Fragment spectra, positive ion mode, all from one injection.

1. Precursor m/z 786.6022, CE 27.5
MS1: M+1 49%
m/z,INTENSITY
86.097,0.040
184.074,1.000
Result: phosphatidylcholine; PC 36:2; C44H84NO8P; [M+H]+. Sum composition; the individual chains are not resolved. It comes off at 777 s.
Peak formulas, by exact mass: m/z 86.097 C5H12N+; m/z 184.074 C5H15NO4P+

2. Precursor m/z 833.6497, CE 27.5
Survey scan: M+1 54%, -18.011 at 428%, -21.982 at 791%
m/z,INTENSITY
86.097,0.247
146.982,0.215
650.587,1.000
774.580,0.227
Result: Likely formula C47H91N2O6P ([M+Na]+, ion C47H91N2NaO6P+). Class: Sphingolipids. Confidence 0.99. It comes off at 786 s.
Peak formulas, by exact mass: m/z 86.097 C5H12N+; m/z 146.982 C2H5NaO4P+; m/z 774.580 C44H82NNaO6P+

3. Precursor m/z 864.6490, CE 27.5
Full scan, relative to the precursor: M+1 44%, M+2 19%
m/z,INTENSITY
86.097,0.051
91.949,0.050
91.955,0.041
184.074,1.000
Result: PC 42:5, C50H90NO8P, [M+H]+; phosphatidylcholine by its class-specific fragments. It comes off at 750 s.
Peak formulas, by exact mass: m/z 86.097 C5H12N+; m/z 184.074 C5H15NO4P+

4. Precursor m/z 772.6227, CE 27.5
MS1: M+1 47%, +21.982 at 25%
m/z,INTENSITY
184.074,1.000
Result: Lipid PC O-36:2 (C44H86NO7P, [M+H]+); chains and positions are not fixed. Confidence 0.97. It comes off at 730 s.
Peak formulas, by exact mass: m/z 184.074 C5H15NO4P+

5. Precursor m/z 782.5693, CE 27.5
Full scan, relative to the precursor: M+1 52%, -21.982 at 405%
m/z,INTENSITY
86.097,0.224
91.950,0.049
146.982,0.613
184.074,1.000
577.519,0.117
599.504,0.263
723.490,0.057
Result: The ion is C42H82NNaO8P+. Class: Glycerophospholipids. Confidence 0.95. It comes off at 730 s.
Peak formulas, by exact mass: m/z 86.097 C5H12N+; m/z 146.982 C2H5NaO4P+; m/z 723.490 C39H73NaO8P+

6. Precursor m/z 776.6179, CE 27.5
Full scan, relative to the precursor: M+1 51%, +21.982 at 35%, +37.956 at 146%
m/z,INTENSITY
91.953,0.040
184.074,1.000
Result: Fragments are those of a phosphatidylcholine. Mass fits PC 35:0, C43H86NO8P, as [M+H]+. It comes off at 795 s.
Peak formulas, by exact mass: m/z 184.074 C5H15NO4P+

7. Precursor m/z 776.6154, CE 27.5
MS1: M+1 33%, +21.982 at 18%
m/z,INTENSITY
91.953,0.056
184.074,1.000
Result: Level 3: PC 35:0 | C43H86NO8P | [M+H]+. Sum composition; the individual chains are not resolved. It comes off at 761 s.
Peak formulas, by exact mass: m/z 184.074 C5H15NO4P+

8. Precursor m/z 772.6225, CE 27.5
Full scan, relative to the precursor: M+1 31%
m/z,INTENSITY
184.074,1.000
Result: Level 3: PC O-36:2 | C44H86NO7P | [M+H]+. It comes off at 777 s.
Peak formulas, by exact mass: m/z 184.074 C5H15NO4P+

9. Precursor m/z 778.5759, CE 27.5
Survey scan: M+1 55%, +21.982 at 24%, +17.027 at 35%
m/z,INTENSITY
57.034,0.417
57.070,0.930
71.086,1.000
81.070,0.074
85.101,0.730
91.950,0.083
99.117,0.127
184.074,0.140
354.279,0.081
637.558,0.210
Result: The ion is C45H81NO7P+. Class: Glycerophospholipids. Confidence 0.91. It comes off at 739 s.
Peak formulas, by exact mass: m/z 57.034 C3H5O+; m/z 57.070 C4H9+; m/z 71.086 C5H11+; m/z 81.070 C6H9+; m/z 85.101 C6H13+; m/z 99.117 C7H15+; m/z 184.074 C5H15NO4P+; m/z 637.558 C43H73O3+

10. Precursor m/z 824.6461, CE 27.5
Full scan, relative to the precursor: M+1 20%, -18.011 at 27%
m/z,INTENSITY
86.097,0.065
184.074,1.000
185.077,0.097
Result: Lipid PC O-40:4 (C48H90NO7P, [M+H]+); chains and positions are not fixed. Confidence 0.93. It comes off at 793 s.
Peak formulas, by exact mass: m/z 86.097 C5H12N+; m/z 184.074 C5H15NO4P+

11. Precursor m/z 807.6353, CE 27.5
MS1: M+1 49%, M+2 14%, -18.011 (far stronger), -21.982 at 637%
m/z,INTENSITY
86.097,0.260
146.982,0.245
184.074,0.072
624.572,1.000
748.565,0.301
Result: Lipid SM 40:2;O2 (C45H89N2O6P, [M+Na]+); chains and positions are not fixed. Confidence 0.94. It comes off at 760 s.
Peak formulas, by exact mass: m/z 86.097 C5H12N+; m/z 146.982 C2H5NaO4P+; m/z 748.565 C42H80NNaO6P+

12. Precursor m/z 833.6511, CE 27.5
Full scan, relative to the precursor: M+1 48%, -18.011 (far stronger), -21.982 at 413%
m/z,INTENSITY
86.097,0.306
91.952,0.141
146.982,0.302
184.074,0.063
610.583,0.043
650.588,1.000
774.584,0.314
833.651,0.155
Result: Likely formula C47H91N2O6P ([M+Na]+, ion C47H91N2NaO6P+). Class: Sphingolipids. Confidence 0.98. It comes off at 808 s.
Peak formulas, by exact mass: m/z 86.097 C5H12N+; m/z 146.982 C2H5NaO4P+; m/z 774.584 C44H82NNaO6P+; m/z 833.651 C47H91N2NaO6P+ (precursor)

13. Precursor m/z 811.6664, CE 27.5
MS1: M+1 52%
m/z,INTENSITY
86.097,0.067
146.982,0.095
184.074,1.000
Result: Lipid SM 42:3;O2 (C47H91N2O6P, [M+H]+); chains and positions are not fixed. Confidence 0.99. It comes off at 776 s.
Peak formulas, by exact mass: m/z 86.097 C5H12N+; m/z 184.074 C5H15NO4P+

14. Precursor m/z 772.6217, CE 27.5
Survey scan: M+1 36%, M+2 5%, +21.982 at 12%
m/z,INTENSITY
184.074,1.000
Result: Lipid PC O-36:2 (C44H86NO7P, [M+H]+); chains and positions are not fixed. Confidence 0.96. It comes off at 754 s.
Peak formulas, by exact mass: m/z 184.074 C5H15NO4P+

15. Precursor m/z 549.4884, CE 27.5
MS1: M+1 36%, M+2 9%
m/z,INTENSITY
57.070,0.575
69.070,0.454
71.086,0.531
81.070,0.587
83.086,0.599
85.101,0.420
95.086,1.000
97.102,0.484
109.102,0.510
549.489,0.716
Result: The ion is C35H65O4+. Class: Glycerolipids. Confidence 1.00. It comes off at 736 s.
Peak formulas, by exact mass: m/z 57.070 C4H9+; m/z 69.070 C5H9+; m/z 71.086 C5H11+; m/z 81.070 C6H9+; m/z 83.086 C6H11+; m/z 85.101 C6H13+; m/z 95.086 C7H11+; m/z 97.102 C7H13+; m/z 109.102 C8H13+; m/z 549.489 C35H65O4+ (precursor)

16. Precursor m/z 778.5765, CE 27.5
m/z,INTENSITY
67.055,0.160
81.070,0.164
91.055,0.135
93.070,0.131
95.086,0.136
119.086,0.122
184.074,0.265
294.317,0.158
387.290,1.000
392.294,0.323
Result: The ion is C45H81NO7P+. Class: Glycerophospholipids. Confidence 1.00. It comes off at 799 s.
Peak formulas, by exact mass: m/z 67.055 C5H7+; m/z 81.070 C6H9+; m/z 91.055 C7H7+; m/z 93.070 C7H9+; m/z 95.086 C7H11+; m/z 119.086 C9H11+; m/z 184.074 C5H15NO4P+; m/z 294.317 C20H40N+; m/z 387.290 C25H39O3+

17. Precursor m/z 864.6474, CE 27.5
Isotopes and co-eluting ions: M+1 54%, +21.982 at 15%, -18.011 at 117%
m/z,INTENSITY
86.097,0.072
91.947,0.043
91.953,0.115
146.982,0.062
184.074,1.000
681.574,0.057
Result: Likely formula C50H90NO8P ([M+H]+, ion C50H91NO8P+). Class: Glycerophospholipids. Confidence 0.97. It comes off at 805 s.
Peak formulas, by exact mass: m/z 86.097 C5H12N+; m/z 184.074 C5H15NO4P+

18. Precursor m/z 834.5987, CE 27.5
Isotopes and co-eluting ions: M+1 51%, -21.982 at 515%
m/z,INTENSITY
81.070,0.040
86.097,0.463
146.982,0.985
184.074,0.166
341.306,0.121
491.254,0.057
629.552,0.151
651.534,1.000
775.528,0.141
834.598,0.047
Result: The ion is C46H86NNaO8P+. Class: Glycerophospholipids. Confidence 0.90. It comes off at 738 s.
Peak formulas, by exact mass: m/z 81.070 C6H9+; m/z 86.097 C5H12N+; m/z 146.982 C2H5NaO4P+; m/z 341.306 C21H41O3+; m/z 491.254 C25H41NaO6P+; m/z 775.528 C43H77NaO8P+; m/z 834.598 C46H86NNaO8P+ (precursor)

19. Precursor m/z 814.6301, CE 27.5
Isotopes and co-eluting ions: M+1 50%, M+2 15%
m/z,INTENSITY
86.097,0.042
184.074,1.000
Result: PC 38:2, C46H88NO8P, [M+H]+; phosphatidylcholine by its class-specific fragments. It comes off at 782 s.
Peak formulas, by exact mass: m/z 86.097 C5H12N+; m/z 184.074 C5H15NO4P+

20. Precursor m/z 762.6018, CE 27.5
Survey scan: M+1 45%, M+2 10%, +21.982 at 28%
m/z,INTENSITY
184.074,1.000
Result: Likely formula C42H84NO8P ([M+H]+, ion C42H85NO8P+). Class: Glycerophospholipids. Confidence 1.00. It comes off at 789 s.
Peak formulas, by exact mass: m/z 184.074 C5H15NO4P+

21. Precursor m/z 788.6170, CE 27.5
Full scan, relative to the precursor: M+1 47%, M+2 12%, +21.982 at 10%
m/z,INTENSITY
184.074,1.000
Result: Likely formula C44H86NO8P ([M+H]+, ion C44H87NO8P+). Class: Glycerophospholipids. Confidence 0.95. It comes off at 753 s.
Peak formulas, by exact mass: m/z 184.074 C5H15NO4P+

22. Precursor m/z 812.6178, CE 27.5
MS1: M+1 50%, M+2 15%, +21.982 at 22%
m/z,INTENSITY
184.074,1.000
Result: Lipid PC 38:3 (C46H86NO8P, [M+H]+); chains and positions are not fixed. Confidence 0.97. It comes off at 735 s.
Peak formulas, by exact mass: m/z 184.074 C5H15NO4P+

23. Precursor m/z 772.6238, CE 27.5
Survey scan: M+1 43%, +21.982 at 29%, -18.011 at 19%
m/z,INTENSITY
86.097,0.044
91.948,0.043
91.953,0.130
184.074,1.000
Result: Level 3: PC O-36:2 | C44H86NO7P | [M+H]+. Sum composition; the individual chains are not resolved. It comes off at 809 s.
Peak formulas, by exact mass: m/z 86.097 C5H12N+; m/z 184.074 C5H15NO4P+

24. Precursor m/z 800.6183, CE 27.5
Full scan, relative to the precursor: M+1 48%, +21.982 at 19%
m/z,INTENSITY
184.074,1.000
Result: Likely formula C45H86NO8P ([M+H]+, ion C45H87NO8P+). Class: Glycerophospholipids. Confidence 0.98. It comes off at 730 s.
Peak formulas, by exact mass: m/z 184.074 C5H15NO4P+

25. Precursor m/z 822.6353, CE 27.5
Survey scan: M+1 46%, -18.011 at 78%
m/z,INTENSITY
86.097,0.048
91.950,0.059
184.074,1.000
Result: Likely formula C48H88NO7P ([M+H]+, ion C48H89NO7P+). Class: Glycerophospholipids. Confidence 0.99. It comes off at 786 s.
Peak formulas, by exact mass: m/z 86.097 C5H12N+; m/z 184.074 C5H15NO4P+

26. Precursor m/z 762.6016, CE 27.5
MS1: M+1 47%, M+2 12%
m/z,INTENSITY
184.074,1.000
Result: Lipid PC 34:0 (C42H84NO8P, [M+H]+); chains and positions are not fixed. Confidence 0.93. It comes off at 766 s.
Peak formulas, by exact mass: m/z 184.074 C5H15NO4P+

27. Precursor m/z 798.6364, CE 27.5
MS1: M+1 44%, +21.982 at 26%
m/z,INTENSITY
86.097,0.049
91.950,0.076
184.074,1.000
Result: Likely formula C46H88NO7P ([M+H]+, ion C46H89NO7P+). Class: Glycerophospholipids. Confidence 0.98. It comes off at 790 s.
Peak formulas, by exact mass: m/z 86.097 C5H12N+; m/z 184.074 C5H15NO4P+

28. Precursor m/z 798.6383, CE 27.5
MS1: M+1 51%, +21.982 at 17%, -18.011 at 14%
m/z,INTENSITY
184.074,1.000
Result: Likely formula C46H88NO7P ([M+H]+, ion C46H89NO7P+). Class: Glycerophospholipids. Confidence 0.99. It comes off at 814 s.
Peak formulas, by exact mass: m/z 184.074 C5H15NO4P+

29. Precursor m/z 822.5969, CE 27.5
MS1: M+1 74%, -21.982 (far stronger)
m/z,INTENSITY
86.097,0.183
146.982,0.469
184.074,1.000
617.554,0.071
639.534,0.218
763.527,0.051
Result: The ion is C45H86NNaO8P+. Class: Glycerophospholipids. This ion alone may not settle the call. Confidence 0.98. It comes off at 745 s.
Peak formulas, by exact mass: m/z 86.097 C5H12N+; m/z 146.982 C2H5NaO4P+; m/z 763.527 C42H77NaO8P+

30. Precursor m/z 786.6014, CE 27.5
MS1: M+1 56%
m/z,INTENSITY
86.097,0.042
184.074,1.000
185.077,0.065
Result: [M+H]+ of PC 36:2, C44H84NO8P (rule-based lipid annotation). It comes off at 753 s.
Peak formulas, by exact mass: m/z 86.097 C5H12N+; m/z 184.074 C5H15NO4P+

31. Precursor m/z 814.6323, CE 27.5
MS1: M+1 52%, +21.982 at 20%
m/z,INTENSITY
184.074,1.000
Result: Likely formula C46H88NO8P ([M+H]+, ion C46H89NO8P+). Class: Glycerophospholipids. Confidence 1.00. It comes off at 804 s.
Peak formulas, by exact mass: m/z 184.074 C5H15NO4P+

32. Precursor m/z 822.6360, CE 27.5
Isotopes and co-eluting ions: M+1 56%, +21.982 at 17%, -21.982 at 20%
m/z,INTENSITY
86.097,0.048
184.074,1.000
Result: Likely formula C48H88NO7P ([M+H]+, ion C48H89NO7P+). Class: Glycerophospholipids. Confidence 1.00. It comes off at 811 s.
Peak formulas, by exact mass: m/z 86.097 C5H12N+; m/z 184.074 C5H15NO4P+

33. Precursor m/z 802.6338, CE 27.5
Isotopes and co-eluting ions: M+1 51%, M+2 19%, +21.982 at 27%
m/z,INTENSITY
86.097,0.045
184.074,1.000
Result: Lipid: PC 37:1 (C45H88NO8P, [M+H]+). Sum composition; the individual chains are not resolved. It comes off at 805 s.
Peak formulas, by exact mass: m/z 86.097 C5H12N+; m/z 184.074 C5H15NO4P+

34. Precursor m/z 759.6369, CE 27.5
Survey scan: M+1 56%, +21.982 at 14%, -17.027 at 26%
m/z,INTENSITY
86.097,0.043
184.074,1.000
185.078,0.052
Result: SM 38:1;O2, C43H87N2O6P, [M+H]+; sphingomyelin by its class-specific fragments. Sum composition; the individual chains are not resolved. It comes off at 786 s.
Peak formulas, by exact mass: m/z 86.097 C5H12N+; m/z 184.074 C5H15NO4P+

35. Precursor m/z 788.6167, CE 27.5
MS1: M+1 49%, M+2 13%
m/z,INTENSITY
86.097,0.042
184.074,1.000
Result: Likely formula C44H86NO8P ([M+H]+, ion C44H87NO8P+). Class: Glycerophospholipids. Confidence 0.99. It comes off at 776 s.
Peak formulas, by exact mass: m/z 86.097 C5H12N+; m/z 184.074 C5H15NO4P+

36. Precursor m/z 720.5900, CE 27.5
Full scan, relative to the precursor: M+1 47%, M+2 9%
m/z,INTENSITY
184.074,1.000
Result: ether phosphatidylcholine; PC O-32:0; C40H82NO7P; [M+H]+. It comes off at 742 s.
Peak formulas, by exact mass: m/z 184.074 C5H15NO4P+

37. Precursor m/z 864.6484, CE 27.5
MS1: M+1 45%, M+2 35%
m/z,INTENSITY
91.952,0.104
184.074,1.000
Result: Likely formula C50H90NO8P ([M+H]+, ion C50H91NO8P+). Class: Glycerophospholipids. Confidence 0.99. It comes off at 777 s.
Peak formulas, by exact mass: m/z 184.074 C5H15NO4P+

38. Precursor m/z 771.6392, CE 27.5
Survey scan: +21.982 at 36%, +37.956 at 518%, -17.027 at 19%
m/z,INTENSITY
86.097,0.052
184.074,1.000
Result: [M+H]+ of SM 39:2;O2, C44H87N2O6P (rule-based lipid annotation). Only the total of carbons and double bonds is known. It comes off at 724 s.
Peak formulas, by exact mass: m/z 86.097 C5H12N+; m/z 184.074 C5H15NO4P+

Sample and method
Source: Mus musculus
Mass spectrometer: Thermo Q Exactive Orbitrap
Run details: medium: linoleic acid-enriched diet; material: blood plasma; treatment: vehicle; sample source: Plasma; chromatography: Reversed phase; Thermo Acclaim C30 (150 x 2.1mm,3um); diet: LA
Dataset: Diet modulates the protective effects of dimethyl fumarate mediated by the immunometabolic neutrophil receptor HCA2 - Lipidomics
